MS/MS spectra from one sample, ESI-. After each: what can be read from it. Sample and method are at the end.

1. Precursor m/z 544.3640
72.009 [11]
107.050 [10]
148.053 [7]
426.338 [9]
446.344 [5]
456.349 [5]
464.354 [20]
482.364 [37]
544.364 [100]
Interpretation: Ion formula probably C32H50NO6-.
Annotated peaks: 72.009 C2H2NO2- | 107.050 C7H7O- | 148.053 C9H8O2-• | 426.338 C28H44NO2- | 446.344 C31H44NO- | 456.349 C29H46NO3- | 464.354 C31H46NO2- | 482.364 C31H48NO3- | 544.364 C32H50NO6- (precursor)

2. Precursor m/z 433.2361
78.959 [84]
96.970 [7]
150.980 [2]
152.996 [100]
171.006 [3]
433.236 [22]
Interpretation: Likely formula C21H39O7P ([M-H]-, ion C21H38O7P-). Likely class: Glycerophospholipids.
Annotated peaks: 78.959 O3P- | 96.970 H2O4P- | 152.996 C3H6O5P- | 433.236 C21H38O7P- (precursor)

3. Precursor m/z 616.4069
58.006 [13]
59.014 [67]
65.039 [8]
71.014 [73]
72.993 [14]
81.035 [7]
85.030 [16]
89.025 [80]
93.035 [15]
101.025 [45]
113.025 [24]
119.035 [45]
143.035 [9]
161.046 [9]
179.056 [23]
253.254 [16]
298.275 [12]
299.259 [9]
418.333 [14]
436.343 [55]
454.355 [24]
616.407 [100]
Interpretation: Ion formula C32H58NO10-; adduct and structure open. Likely class: Fatty Acyls.
Annotated peaks: 59.014 C2H3O2- | 65.039 C5H5- | 71.014 C3H3O2- | 72.993 C2HO3- | 81.035 C5H5O- | 85.030 C4H5O2- | 89.025 C3H5O3- | 93.035 C6H5O- | 101.025 C4H5O3- | 113.025 C5H5O3- | 119.035 C4H7O4- | 143.035 C6H7O4- | 161.046 C6H9O5- | 179.056 C6H11O6- | 253.254 C17H33O- | 298.275 C18H36NO2- | 299.259 C18H35O3- | 418.333 C26H44NO3- | 436.343 C26H46NO4- | 454.355 C26H48NO5- | 616.407 C32H58NO10- (precursor)

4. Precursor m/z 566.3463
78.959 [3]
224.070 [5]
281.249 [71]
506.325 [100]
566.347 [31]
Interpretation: Level 3: LPC 18:1 | C26H52NO7P | [M+HCOO]-.
Annotated peaks: 224.070 C7H15NO5P- | 281.249 C18H33O2- | 506.325 C25H49NO7P- | 566.347 C27H53NO9P- (precursor)

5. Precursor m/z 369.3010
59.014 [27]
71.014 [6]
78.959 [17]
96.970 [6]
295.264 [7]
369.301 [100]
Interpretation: Ion formula C22H41O4-; adduct and structure open.
Annotated peaks: 59.014 C2H3O2- | 71.014 C3H3O2- | 295.264 C19H35O2- | 369.301 C22H41O4- (precursor)

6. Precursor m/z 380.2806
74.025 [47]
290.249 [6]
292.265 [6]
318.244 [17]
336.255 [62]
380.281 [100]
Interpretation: Ion formula C22H38NO4-; adduct and structure open. Likely class: Carboxylic acids and derivatives.
Annotated peaks: 74.025 C2H4NO2- | 290.249 C19H32NO- | 292.265 C19H34NO- | 318.244 C20H32NO2- | 336.255 C20H34NO3- | 380.281 C22H38NO4- (precursor)

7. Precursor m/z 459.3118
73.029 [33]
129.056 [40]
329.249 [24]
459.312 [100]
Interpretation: Ion formula C28H43O5-; adduct and structure open. Likely class: Steroids and steroid derivatives.
Annotated peaks: 73.029 C3H5O2- | 129.056 C6H9O3- | 329.249 C22H33O2- | 459.312 C28H43O5- (precursor)

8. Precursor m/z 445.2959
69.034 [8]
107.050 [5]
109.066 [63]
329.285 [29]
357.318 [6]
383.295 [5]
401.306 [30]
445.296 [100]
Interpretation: Likely formula C27H42O5 ([M-H]-, ion C27H41O5-).
Candidates for C27H42O5 [M-H]-, with the chance of each: 0.31 CC(C)CCCC(C)C1CCC2C(C(=O)O)C(C3(C)CCC(=O)C=C3C(=O)O)CCC12C | 0.69 other
Annotated peaks: 69.034 C4H5O- | 107.050 C7H7O- | 109.066 C7H9O- | 329.285 C23H37O- | 357.318 C25H41O- | 383.295 C26H39O2- | 401.306 C26H41O3- | 445.296 C27H41O5- (precursor)

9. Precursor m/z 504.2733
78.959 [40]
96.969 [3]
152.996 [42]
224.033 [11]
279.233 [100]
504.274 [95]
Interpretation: Likely formula C24H44NO8P ([M-H]-, ion C24H43NO8P-). Likely class: Glycerophospholipids.
Candidates for C24H44NO8P [M-H]-, with the chance of each: 0.18 CCCCCC=CCC=CCCCCCCCC(=O)OCC(O)COP(=O)(O)OCCNC=O (in silico) | 0.06 CCCCC=CCC=CCCCCCCCC(=O)NCCOP(=O)(O)OCC(O)COC(C)=O | 0.76 other
Annotated peaks: 78.959 O3P- | 152.996 C3H6O5P- | 224.033 C6H11NO6P- | 279.233 C18H31O2- | 504.274 C24H43NO8P- (precursor)

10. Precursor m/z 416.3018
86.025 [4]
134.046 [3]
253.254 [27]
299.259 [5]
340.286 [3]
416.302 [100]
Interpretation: Ion formula probably C22H42NO6-.
Annotated peaks: 86.025 C3H4NO2- | 134.046 C4H8NO4- | 253.254 C17H33O- | 299.259 C18H35O3- | 340.286 C20H38NO3- | 416.302 C22H42NO6- (precursor)

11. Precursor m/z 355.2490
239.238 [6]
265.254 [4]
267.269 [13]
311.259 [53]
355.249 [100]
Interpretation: Likely formula C20H36O5 ([M-H]-, ion C20H35O5-).
Annotated peaks: 239.238 C16H31O- | 265.254 C18H33O- | 267.269 C18H35O- | 311.259 C19H35O3- | 355.249 C20H35O5- (precursor)

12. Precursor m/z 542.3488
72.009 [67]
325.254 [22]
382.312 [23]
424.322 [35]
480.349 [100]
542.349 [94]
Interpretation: Likely formula C32H49NO6 ([M-H]-, ion C32H48NO6-).
Candidates for C32H49NO6 [M-H]-, with the chance of each: 0.19 C=C(C)C1CCC2(C(=O)O)CCC3(C)C(CCC4C5(C)CCC(O)C(C)(C(=O)NCC(=O)O)C5CCC43C)C12 | 0.04 C=C(C)C1CCC2(C(=O)NCC(=O)O)CCC3(C)C(CCC4C5(C)CCC(O)C(C)(C(=O)O)C5CCC43C)C12 | 0.77 other
Annotated peaks: 72.009 C2H2NO2- | 325.254 C23H33O- | 382.312 C26H40NO- | 424.322 C28H42NO2- | 480.349 C31H46NO3- | 542.349 C32H48NO6- (precursor)

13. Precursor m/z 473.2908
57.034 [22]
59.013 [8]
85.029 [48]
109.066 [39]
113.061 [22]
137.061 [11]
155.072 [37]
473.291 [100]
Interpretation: Ion formula C28H41O6-; adduct and structure open. Likely class: Organooxygen compounds.
Annotated peaks: 57.034 C3H5O- | 59.013 C2H3O2- | 85.029 C4H5O2- | 109.066 C7H9O- | 113.061 C6H9O2- | 137.061 C8H9O2- | 155.072 C8H11O3- | 473.291 C28H41O6- (precursor)

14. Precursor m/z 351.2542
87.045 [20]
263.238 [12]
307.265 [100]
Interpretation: Likely formula C21H36O4 ([M-H]-, ion C21H35O4-).
Annotated peaks: 87.045 C4H7O2- | 263.238 C18H31O- | 307.265 C20H35O2-

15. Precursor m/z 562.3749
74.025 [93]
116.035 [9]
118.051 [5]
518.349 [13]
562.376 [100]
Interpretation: Likely formula C32H53NO7 ([M-H]-, ion C32H52NO7-). Likely class: Steroids and steroid derivatives.
Annotated peaks: 74.025 C2H4NO2- | 116.035 C4H6NO3- | 118.051 C4H8NO3- | 518.349 C30H48NO6- | 562.376 C32H52NO7- (precursor)

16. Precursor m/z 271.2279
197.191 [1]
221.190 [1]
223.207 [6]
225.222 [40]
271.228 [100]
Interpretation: Ion formula C16H31O3-; adduct and structure open. Likely class: Fatty Acyls.
Annotated peaks: 223.207 C15H27O- | 225.222 C15H29O- | 271.228 C16H31O3- (precursor)

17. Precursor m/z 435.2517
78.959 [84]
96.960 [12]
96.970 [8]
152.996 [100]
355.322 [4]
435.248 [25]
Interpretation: Likely formula C21H41O7P ([M-H]-, ion C21H40O7P-). Likely class: Glycerophospholipids.
Annotated peaks: 78.959 O3P- | 96.970 H2O4P- | 152.996 C3H6O5P- | 435.248 C21H40O7P- (precursor)

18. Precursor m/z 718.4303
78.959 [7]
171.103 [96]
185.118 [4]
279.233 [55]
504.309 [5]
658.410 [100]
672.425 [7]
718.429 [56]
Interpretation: Ion formula C36H65NO11P-; adduct and structure open. Likely class: Glycerophospholipids.
Annotated peaks: 78.959 O3P- | 171.103 C9H15O3- | 185.118 C10H17O3- | 279.233 C18H31O2- | 504.309 C25H47NO7P- | 658.410 C34H61NO9P- | 672.425 C35H63NO9P- | 718.429 C36H65NO11P- (precursor)

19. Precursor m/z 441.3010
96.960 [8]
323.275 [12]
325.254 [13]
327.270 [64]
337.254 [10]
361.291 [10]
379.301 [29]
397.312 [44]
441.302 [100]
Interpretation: Likely formula C28H42O4 ([M-H]-, ion C28H41O4-). Likely class: Steroids and steroid derivatives.
Annotated peaks: 323.275 C24H35- | 325.254 C23H33O- | 327.270 C23H35O- | 337.254 C24H33O- | 361.291 C27H37- | 379.301 C27H39O- | 397.312 C27H41O2- | 441.302 C28H41O4- (precursor)

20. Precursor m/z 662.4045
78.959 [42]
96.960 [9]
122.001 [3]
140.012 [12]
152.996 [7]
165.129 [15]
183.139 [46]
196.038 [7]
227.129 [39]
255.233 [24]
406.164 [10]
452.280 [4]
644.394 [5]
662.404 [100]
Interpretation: Ion formula C33H61NO10P-; adduct and structure open. Likely class: Glycerophospholipids.
Annotated peaks: 78.959 O3P- | 122.001 C2H5NO3P- | 140.012 C2H7NO4P- | 152.996 C3H6O5P- | 165.129 C11H17O- | 183.139 C11H19O2- | 196.038 C5H11NO5P- | 227.129 C12H19O4- | 255.233 C16H31O2- | 406.164 C17H29NO8P- | 452.280 C21H43NO7P- | 644.394 C33H59NO9P- | 662.404 C33H61NO10P- (precursor)
